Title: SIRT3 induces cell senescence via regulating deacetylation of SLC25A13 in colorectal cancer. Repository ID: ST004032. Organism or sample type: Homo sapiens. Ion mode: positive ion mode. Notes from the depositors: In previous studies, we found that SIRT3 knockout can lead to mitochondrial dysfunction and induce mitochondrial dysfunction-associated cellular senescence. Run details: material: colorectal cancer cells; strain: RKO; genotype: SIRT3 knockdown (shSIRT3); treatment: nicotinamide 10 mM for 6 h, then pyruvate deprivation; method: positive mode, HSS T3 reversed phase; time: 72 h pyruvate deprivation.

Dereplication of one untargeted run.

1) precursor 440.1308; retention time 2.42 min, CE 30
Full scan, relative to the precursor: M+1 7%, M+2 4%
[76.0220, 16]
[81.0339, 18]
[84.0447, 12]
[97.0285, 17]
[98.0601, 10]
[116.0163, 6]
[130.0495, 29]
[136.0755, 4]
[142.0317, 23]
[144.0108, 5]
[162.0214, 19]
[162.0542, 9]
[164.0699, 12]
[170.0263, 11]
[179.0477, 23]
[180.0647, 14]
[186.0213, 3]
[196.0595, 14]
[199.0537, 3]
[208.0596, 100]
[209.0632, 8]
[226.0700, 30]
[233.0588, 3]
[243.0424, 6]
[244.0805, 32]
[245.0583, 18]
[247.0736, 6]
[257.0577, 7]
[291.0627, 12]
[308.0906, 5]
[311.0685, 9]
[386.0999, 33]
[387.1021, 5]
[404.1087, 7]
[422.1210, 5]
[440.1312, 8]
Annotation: C15H26N3O10S+; most likely C15H25N3O10S as [M+H]+. No structure assigned. Likely class: Carboxylic acids and derivatives. Confidence 0.96.
Peaks:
- 76.0220 C2H6NS+
- 81.0339 C5H5O+
- 84.0447 C4H6NO+
- 97.0285 C5H5O2+
- 98.0601 C5H8NO+
- 116.0163 C4H6NOS+
- 130.0495 C5H8NO3+
- 136.0755 C8H10NO+
- 142.0317 C6H8NOS+
- 144.0108 C5H6NO2S+
- 162.0214 C5H8NO3S+
- 162.0542 C9H8NO2+
- 164.0699 C9H10NO2+
- 170.0263 C7H8NO2S+
- 179.0477 C5H11N2O3S+
- 180.0647 C9H10NO3+
- 196.0595 C9H10NO4+
- 208.0596 C10H10NO4+
- 226.0700 C10H12NO5+
- 243.0424 C9H11N2O4S+
- 244.0805 C10H14NO6+
- 245.0583 C9H13N2O4S+
- 247.0736 C9H15N2O4S+
- 257.0577 C10H13N2O4S+
- 308.0906 C10H18N3O6S+
- 311.0685 C13H15N2O5S+
- 386.0999 C15H20N3O7S+ loss of 3 H2O
- 422.1210 C15H24N3O9S+ loss of H2O
- 440.1312 C15H26N3O10S+ precursor
Candidates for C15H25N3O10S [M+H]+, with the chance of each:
- O=C(O)CNC(=O)C(CS)NC(=O)CCC(NCC1(O)OCC(O)C1O)C(=O)O (in silico) 5%
- O=CC(NC(CCC(=O)NC(CS)C(=O)NCC(=O)O)C(=O)O)C(O)C(O)CO (in silico) 4%
- O=CC(O)C(O)C(O)CNC(CCC(=O)NC(CS)C(=O)NCC(=O)O)C(=O)O (in silico) 3%
- something else 88%

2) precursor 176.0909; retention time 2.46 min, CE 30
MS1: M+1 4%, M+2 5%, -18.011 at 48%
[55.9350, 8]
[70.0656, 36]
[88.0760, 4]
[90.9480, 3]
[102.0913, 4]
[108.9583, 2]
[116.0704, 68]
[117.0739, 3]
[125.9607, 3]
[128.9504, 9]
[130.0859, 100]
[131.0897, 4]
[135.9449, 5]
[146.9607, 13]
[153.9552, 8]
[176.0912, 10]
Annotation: C7H14NO4+; most likely C7H13NO4 as [M+H]+. No structure assigned. Likely class: Carboxylic acids and derivatives. Confidence 0.99.
Peaks:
- 70.0656 C4H8N+
- 116.0704 C5H10NO2+ loss of C2H4O2
- 130.0859 C6H12NO2+ loss of CH2O2
- 176.0912 C7H14NO4+ precursor
Candidates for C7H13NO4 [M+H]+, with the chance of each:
- CC(CC(=O)O)NC(C)C(=O)O 10%
- 2-[(1-methoxy-1-oxopropan-2-yl)amino]propanoic acid, COC(=O)C(C)NC(C)C(=O)O (in silico) 4%
- something else 86%

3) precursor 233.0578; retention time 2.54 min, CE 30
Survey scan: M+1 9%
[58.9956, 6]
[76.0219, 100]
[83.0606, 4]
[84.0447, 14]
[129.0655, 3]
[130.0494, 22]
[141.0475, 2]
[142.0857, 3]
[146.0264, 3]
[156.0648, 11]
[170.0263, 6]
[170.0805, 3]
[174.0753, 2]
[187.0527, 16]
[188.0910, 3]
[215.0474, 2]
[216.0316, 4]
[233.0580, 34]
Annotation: The ion is C8H13N2O4S+. Likely class: Carboxylic acids and derivatives. Confidence 1.00.
Peaks:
- 58.9956 C2H3S+
- 76.0219 C2H6NS+
- 84.0447 C4H6NO+
- 130.0494 C5H8NO3+
- 156.0648 C7H10NO3+ loss of CH3NOS
- 170.0263 C7H8NO2S+ loss of CH5NO2
- 187.0527 C7H11N2O2S+ loss of CH2O2
- 233.0580 C8H13N2O4S+ precursor

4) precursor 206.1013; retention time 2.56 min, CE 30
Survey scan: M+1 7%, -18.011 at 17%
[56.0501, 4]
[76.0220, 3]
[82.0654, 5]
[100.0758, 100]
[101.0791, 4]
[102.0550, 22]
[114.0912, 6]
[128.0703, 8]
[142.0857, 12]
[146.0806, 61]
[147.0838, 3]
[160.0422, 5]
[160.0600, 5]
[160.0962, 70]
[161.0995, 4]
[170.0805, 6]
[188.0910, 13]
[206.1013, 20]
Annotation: Level 3: related to the [M+H]+ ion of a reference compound, CC(O)CNC(CO)C(=O)O, with +C2H2O (+42.0106 Da). That gives C8H15NO5 ([M+H]+). Probably an acetyl group added; the site is not known. Treat the relationship as a lead only.
Peaks:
- 56.0501 C3H6N+
- 82.0654 C5H8N+
- 100.0758 C5H10NO+
- 102.0550 C4H8NO2+
- 114.0912 C6H12NO+ loss of C2H4O4
- 128.0703 C6H10NO2+ loss of C2H6O3
- 142.0857 C7H12NO2+ loss of CH2O2 + H2O
- 146.0806 C6H12NO3+ loss of C2H4O2
- 160.0962 C7H14NO3+ loss of CH2O2
- 170.0805 C8H12NO3+ loss of 2 H2O
- 188.0910 C8H14NO4+ loss of H2O
- 206.1013 C8H16NO5+ precursor

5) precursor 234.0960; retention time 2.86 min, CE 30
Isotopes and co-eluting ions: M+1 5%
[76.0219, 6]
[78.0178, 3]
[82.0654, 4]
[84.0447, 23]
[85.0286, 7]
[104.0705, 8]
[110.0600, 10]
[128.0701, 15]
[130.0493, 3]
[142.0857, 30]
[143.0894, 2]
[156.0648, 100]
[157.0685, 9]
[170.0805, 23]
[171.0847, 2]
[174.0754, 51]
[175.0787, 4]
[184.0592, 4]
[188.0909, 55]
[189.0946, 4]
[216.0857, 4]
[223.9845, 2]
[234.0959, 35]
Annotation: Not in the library, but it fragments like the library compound (CC(NC(CCC(=O)O)C(=O)O)C(=O)O) offset by +14.0157 = +CH2. Ion C9H16NO6+, neutral C9H15NO6. Treat the relationship as a lead only.
Peaks:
- 82.0654 C5H8N+
- 84.0447 C4H6NO+
- 85.0286 C4H5O2+
- 104.0705 C4H10NO2+
- 110.0600 C6H8NO+
- 128.0701 C6H10NO2+
- 142.0857 C7H12NO2+ loss of C2H4O4
- 156.0648 C7H10NO3+ loss of C2H6O3
- 170.0805 C8H12NO3+ loss of CH2O2 + H2O
- 174.0754 C7H12NO4+ loss of C2H4O2
- 184.0592 C8H10NO4+ loss of CH6O2
- 188.0909 C8H14NO4+ loss of CH2O2
- 216.0857 C9H14NO5+ loss of H2O
- 234.0959 C9H16NO6+ precursor

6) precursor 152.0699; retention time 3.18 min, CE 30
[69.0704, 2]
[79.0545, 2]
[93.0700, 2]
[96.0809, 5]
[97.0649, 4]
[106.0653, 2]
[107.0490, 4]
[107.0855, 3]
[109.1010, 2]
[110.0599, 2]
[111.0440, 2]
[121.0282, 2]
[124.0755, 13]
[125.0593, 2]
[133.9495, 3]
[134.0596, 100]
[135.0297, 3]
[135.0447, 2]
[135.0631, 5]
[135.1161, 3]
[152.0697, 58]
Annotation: The ion is C8H10NO2+. Confidence 1.00.
Peaks:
- 96.0809 C6H10N+ loss of C2O2
- 124.0755 C7H10NO+ loss of CO
- 134.0596 C8H8NO+ loss of H2O
- 152.0697 C8H10NO2+ precursor

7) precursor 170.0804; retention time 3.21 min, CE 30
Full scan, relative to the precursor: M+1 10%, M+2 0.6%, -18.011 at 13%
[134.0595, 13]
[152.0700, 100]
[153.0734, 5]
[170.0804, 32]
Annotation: C8H11NO3, seen as [M+H]+; assigned to pyridoxine, Cc1ncc(CO)c(CO)c1O. Likely class: Pyridines and derivatives. Confidence 0.90.
Peaks:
- 134.0595 C8H8NO+ loss of 2 H2O
- 152.0700 C8H10NO2+ loss of H2O
- 170.0804 C8H12NO3+ precursor
Candidates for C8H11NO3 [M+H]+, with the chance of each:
- pyridoxine, Cc1ncc(CO)c(CO)c1O 90%
- something else 10%

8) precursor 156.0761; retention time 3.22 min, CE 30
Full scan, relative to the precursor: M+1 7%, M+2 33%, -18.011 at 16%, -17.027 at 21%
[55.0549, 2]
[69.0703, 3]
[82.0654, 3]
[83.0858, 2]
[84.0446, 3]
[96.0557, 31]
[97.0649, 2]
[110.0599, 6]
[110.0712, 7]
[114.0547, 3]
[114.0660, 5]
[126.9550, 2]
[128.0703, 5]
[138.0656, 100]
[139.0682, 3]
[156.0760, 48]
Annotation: C6H10N3O2+; most likely C6H9N3O2 as [M+H]+. No structure assigned. Confidence 0.96.
Peaks:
- 96.0557 C4H6N3+ loss of C2H4O2
- 110.0712 C5H8N3+ loss of CH2O2
- 114.0660 C4H8N3O+ loss of C2H2O
- 138.0656 C6H8N3O+ loss of H2O
- 156.0760 C6H10N3O2+ precursor
Candidates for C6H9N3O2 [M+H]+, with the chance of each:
- 3-(2-amino-1H-imidazol-5-yl)propanoic acid, Nc1ncc(CCC(=O)O)[nH]1 22%
- something else 78%

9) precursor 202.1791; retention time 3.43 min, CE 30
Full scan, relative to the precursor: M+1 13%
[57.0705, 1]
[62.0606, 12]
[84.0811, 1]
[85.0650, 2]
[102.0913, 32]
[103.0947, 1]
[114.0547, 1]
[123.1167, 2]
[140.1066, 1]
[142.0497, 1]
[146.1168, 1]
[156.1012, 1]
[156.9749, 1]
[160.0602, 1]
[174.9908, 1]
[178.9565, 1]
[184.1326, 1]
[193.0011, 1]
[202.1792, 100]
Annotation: Level 2: 4-Hydroxy-1-(2-hydroxyethyl)-2,2,6,6-tetramethylpiperidine | C11H23NO2 | [M+H]+ | CC1(C)CC(O)CC(C)(C)N1CCO.
Peaks:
- 62.0606 C2H8NO+
- 84.0811 C5H10N+ tetrahydropyridinium (piperidine type)
- 85.0650 C5H9O+
- 102.0913 C5H12NO+
- 123.1167 C9H15+ loss of C2H9NO2
- 146.1168 C7H16NO2+ loss of C4H8
- 202.1792 C11H24NO2+ precursor

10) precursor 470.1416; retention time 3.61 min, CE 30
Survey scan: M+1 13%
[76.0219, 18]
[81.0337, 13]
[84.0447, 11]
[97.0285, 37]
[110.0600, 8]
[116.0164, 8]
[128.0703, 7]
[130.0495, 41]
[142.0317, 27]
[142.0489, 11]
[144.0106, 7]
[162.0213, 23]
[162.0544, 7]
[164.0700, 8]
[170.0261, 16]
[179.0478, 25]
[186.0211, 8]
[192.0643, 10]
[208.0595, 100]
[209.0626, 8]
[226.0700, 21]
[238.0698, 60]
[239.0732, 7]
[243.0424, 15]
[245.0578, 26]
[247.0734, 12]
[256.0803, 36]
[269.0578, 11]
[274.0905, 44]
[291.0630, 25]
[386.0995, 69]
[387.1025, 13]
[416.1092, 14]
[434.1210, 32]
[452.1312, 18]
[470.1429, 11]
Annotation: C16H28N3O11S+; most likely C16H27N3O11S as [M+H]+. No structure assigned. Likely class: Carboxylic acids and derivatives. Confidence 0.92.
Peaks:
- 76.0219 C2H6NS+
- 81.0337 C5H5O+
- 84.0447 C4H6NO+
- 97.0285 C5H5O2+
- 110.0600 C6H8NO+
- 116.0164 C4H6NOS+
- 128.0703 C6H10NO2+
- 130.0495 C5H8NO3+
- 142.0317 C6H8NOS+
- 142.0489 C6H8NO3+
- 144.0106 C5H6NO2S+
- 162.0213 C5H8NO3S+
- 162.0544 C9H8NO2+
- 164.0700 C9H10NO2+
- 170.0261 C7H8NO2S+
- 179.0478 C5H11N2O3S+
- 208.0595 C10H10NO4+
- 226.0700 C10H12NO5+
- 238.0698 C11H12NO5+
- 256.0803 C11H14NO6+
- 434.1210 C16H24N3O9S+ loss of 2 H2O
- 452.1312 C16H26N3O10S+ loss of H2O
- 470.1429 C16H28N3O11S+ precursor
Candidates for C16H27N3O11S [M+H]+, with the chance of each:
- O=C(O)CNC(=O)C(CS)NC(=O)CCC(NCC(=O)C(O)C(O)C(O)CO)C(=O)O (in silico) 7%
- O=CC(NC(CCC(=O)NC(CS)C(=O)NCC(=O)O)C(=O)O)C(O)C(O)C(O)CO (in silico) 6%
- something else 87%

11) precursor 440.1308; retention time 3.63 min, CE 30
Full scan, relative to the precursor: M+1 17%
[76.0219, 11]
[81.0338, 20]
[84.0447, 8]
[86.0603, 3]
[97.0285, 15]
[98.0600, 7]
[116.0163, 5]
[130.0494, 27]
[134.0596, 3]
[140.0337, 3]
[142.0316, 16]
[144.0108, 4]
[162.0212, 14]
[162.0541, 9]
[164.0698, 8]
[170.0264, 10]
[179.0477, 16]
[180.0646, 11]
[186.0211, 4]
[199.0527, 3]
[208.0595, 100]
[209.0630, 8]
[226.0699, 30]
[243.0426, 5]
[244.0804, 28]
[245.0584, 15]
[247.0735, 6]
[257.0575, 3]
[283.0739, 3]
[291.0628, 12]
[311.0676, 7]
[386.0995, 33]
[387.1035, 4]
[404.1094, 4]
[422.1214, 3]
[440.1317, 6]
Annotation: C15H26N3O10S+; most likely C15H25N3O10S as [M+H]+. No structure assigned. Likely class: Carboxylic acids and derivatives. Confidence 0.96.
Peaks:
- 76.0219 C2H6NS+
- 81.0338 C5H5O+
- 84.0447 C4H6NO+
- 97.0285 C5H5O2+
- 98.0600 C5H8NO+
- 116.0163 C4H6NOS+
- 130.0494 C5H8NO3+
- 142.0316 C6H8NOS+
- 144.0108 C5H6NO2S+
- 162.0212 C5H8NO3S+
- 162.0541 C9H8NO2+
- 164.0698 C9H10NO2+
- 170.0264 C7H8NO2S+
- 180.0646 C9H10NO3+
- 208.0595 C10H10NO4+
- 226.0699 C10H12NO5+
- 243.0426 C9H11N2O4S+
- 244.0804 C10H14NO6+
- 245.0584 C9H13N2O4S+
- 247.0735 C9H15N2O4S+
- 440.1317 C15H26N3O10S+ precursor
Candidates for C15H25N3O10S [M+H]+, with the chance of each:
- O=C(O)CNC(=O)C(CS)NC(=O)CCC(NCC1(O)OCC(O)C1O)C(=O)O (in silico) 5%
- O=CC(NC(CCC(=O)NC(CS)C(=O)NCC(=O)O)C(=O)O)C(O)C(O)CO (in silico) 4%
- O=CC(O)C(O)C(O)CNC(CCC(=O)NC(CS)C(=O)NCC(=O)O)C(=O)O (in silico) 3%
- something else 88%

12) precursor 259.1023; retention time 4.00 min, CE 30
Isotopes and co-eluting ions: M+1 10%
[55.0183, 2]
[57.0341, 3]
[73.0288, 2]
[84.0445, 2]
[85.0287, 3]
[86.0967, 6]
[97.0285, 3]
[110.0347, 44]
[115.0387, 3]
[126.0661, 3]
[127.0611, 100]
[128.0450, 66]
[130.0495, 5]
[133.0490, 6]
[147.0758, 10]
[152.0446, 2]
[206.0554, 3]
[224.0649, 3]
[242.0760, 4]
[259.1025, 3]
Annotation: [M+H]+ of Acadesine (C9H14N4O5); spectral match. N=C(O)c1ncn(C2OC(CO)C(O)C2O)c1N. Belongs to Imidazole ribonucleosides and ribonucleotides.
Peaks:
- 55.0183 C3H3O+
- 57.0341 C3H5O+
- 73.0288 C3H5O2+
- 85.0287 C4H5O2+
- 97.0285 C5H5O2+
- 110.0347 C4H4N3O+
- 115.0387 C5H7O3+
- 127.0611 C4H7N4O+ (piece *n1cnc(C(=N)O)c1N)
- 128.0450 C4H6N3O2+
- 133.0490 C5H9O4+ (piece *C1OC(CO)C(O)C1O)
- 152.0446 C6H6N3O2+
- 206.0554 C9H8N3O3+ loss of 2 H2O + NH3
- 242.0760 C9H12N3O5+ loss of NH3
- 259.1025 C9H15N4O5+ precursor

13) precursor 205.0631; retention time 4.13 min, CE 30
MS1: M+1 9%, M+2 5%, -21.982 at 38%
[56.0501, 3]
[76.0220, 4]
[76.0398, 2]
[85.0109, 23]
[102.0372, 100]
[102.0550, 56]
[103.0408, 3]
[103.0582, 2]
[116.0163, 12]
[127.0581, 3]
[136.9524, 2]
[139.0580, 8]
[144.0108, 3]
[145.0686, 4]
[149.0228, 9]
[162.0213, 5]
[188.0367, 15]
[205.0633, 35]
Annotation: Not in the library, but it fragments like Cys-gly (NC(CS)C(O)=NCC(=O)O) offset by +26.0157 = +C2H2. Ion C7H13N2O3S+, neutral C7H12N2O3S. The scaffold is a hypothesis.
Peaks:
- 76.0220 C2H6NS+
- 76.0398 C2H6NO2+
- 85.0109 C4H5S+
- 102.0372 C4H8NS+
- 102.0550 C4H8NO2+
- 116.0163 C4H6NOS+ loss of C3H7NO2
- 144.0108 C5H6NO2S+ loss of C2H7NO
- 162.0213 C5H8NO3S+ loss of C2H5N
- 188.0367 C7H10NO3S+ loss of NH3
- 205.0633 C7H13N2O3S+ precursor

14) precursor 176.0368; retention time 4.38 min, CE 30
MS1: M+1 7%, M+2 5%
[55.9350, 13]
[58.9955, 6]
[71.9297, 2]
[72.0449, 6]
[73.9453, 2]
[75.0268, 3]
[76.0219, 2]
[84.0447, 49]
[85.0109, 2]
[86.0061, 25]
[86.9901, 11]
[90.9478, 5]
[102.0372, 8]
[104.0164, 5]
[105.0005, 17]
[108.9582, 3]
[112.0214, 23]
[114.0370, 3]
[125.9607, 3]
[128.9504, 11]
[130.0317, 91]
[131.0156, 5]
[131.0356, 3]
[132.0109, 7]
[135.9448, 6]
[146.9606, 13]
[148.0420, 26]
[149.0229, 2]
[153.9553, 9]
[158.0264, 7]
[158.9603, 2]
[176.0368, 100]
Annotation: Best ion formula, uncertain: C6H10NO3S+. Likely class: Carboxylic acids and derivatives. Confidence 0.90.
Peaks:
- 58.9955 C2H3S+
- 72.0449 C3H6NO+
- 84.0447 C4H6NO+ loss of C2H4O2S
- 86.0061 C3H4NS+ loss of C3H6O3
- 86.9901 C3H3OS+ loss of C3H7NO2
- 102.0372 C4H8NS+ loss of C2H2O3
- 104.0164 C3H6NOS+ loss of C3H4O2
- 105.0005 C3H5O2S+ loss of C3H5NO
- 112.0214 C5H6NS+ loss of CH2O2 + H2O
- 130.0317 C5H8NOS+ loss of CH2O2
- 131.0156 C5H7O2S+ loss of CH3NO
- 132.0109 C4H6NO2S+ loss of C2H4O
- 148.0420 C5H10NO2S+ loss of CO
- 158.0264 C6H8NO2S+ loss of H2O
- 176.0368 C6H10NO3S+ precursor

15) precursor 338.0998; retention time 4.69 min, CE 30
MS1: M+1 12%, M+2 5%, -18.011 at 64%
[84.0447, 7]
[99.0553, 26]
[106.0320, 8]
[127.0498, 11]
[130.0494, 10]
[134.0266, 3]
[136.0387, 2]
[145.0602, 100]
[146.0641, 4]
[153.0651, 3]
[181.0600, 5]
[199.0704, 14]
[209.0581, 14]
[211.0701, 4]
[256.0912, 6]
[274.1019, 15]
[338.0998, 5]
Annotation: C11H20N3O7S+; most likely C11H19N3O7S as [M+H]+. No structure assigned. Likely class: Carboxylic acids and derivatives. Confidence 1.00.
Peaks:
- 84.0447 C4H6NO+
- 99.0553 C4H7N2O+
- 106.0320 C3H8NOS+
- 127.0498 C5H7N2O2+
- 130.0494 C5H8NO3+
- 145.0602 C5H9N2O3+
- 181.0600 C8H9N2O3+
- 199.0704 C8H11N2O4+
- 209.0581 C6H13N2O4S+
- 338.0998 C11H20N3O7S+ precursor

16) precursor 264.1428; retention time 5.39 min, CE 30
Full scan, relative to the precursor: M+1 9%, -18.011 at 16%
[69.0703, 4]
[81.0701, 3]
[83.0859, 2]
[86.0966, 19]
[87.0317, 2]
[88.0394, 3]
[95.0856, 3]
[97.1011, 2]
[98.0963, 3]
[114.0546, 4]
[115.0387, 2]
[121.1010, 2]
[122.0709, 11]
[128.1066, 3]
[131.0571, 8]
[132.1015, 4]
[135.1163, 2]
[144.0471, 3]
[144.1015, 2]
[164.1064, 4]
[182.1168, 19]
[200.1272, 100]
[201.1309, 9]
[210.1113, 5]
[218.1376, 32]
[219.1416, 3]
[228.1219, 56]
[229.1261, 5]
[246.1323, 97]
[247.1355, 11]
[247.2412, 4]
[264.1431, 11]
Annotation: C11H22NO6+; most likely C11H21NO6 as [M+H]+. No structure assigned. Likely class: Carboxylic acids and derivatives. Confidence 0.99.
Peaks:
- 86.0966 C5H12N+
- 132.1015 C6H14NO2+
- 182.1168 C10H16NO2+ loss of CH6O4
- 200.1272 C10H18NO3+ loss of CH2O2 + H2O
- 210.1113 C11H16NO3+ loss of 3 H2O
- 218.1376 C10H20NO4+ loss of CH2O2
- 228.1219 C11H18NO4+ loss of 2 H2O
- 246.1323 C11H20NO5+ loss of H2O
- 264.1431 C11H22NO6+ precursor
Candidates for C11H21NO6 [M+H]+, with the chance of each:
- CC(C)CC(NCC(=O)C(O)C(O)CO)C(=O)O 19%
- CC(C)CC(NCC1(O)OCC(O)C1O)C(=O)O (in silico) 6%
- something else 75%

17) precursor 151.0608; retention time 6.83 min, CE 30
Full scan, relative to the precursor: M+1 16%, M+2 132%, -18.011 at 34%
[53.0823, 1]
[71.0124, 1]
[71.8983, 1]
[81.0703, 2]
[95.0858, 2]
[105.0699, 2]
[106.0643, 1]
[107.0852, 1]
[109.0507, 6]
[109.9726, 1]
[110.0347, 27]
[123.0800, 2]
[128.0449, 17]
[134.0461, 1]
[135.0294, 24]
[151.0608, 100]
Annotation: The ion is C6H7N4O+. May be an in-source fragment. Confidence 0.96.
Peaks:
- 109.0507 C4H5N4+ loss of C2H2O
- 110.0347 C4H4N3O+ loss of C2H3N
- 135.0294 C5H3N4O+ loss of CH4
- 151.0608 C6H7N4O+ precursor

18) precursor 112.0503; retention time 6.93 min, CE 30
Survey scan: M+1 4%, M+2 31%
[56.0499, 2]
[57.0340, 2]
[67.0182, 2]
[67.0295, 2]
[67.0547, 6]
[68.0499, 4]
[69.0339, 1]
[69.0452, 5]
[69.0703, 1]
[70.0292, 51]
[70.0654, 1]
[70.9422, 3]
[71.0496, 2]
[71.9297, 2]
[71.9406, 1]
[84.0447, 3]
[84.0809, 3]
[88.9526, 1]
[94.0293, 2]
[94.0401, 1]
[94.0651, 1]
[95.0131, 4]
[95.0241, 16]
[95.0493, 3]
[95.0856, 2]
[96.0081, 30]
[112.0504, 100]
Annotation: C4H6N3O+; most likely C4H5N3O as [M+H]+. No structure assigned. Likely class: Diazines. Confidence 0.95.
Peaks:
- 69.0452 C3H5N2+ loss of HNCO
- 70.0292 C3H4NO+ loss of CH2N2
- 95.0241 C4H3N2O+ loss of NH3
- 112.0504 C4H6N3O+ precursor
Candidates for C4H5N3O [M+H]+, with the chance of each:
- Cytosine, N=c1ccnc(O)[nH]1 35%
- Isocytosine, Nc1nc(=O)cc[nH]1 4%
- something else 61%
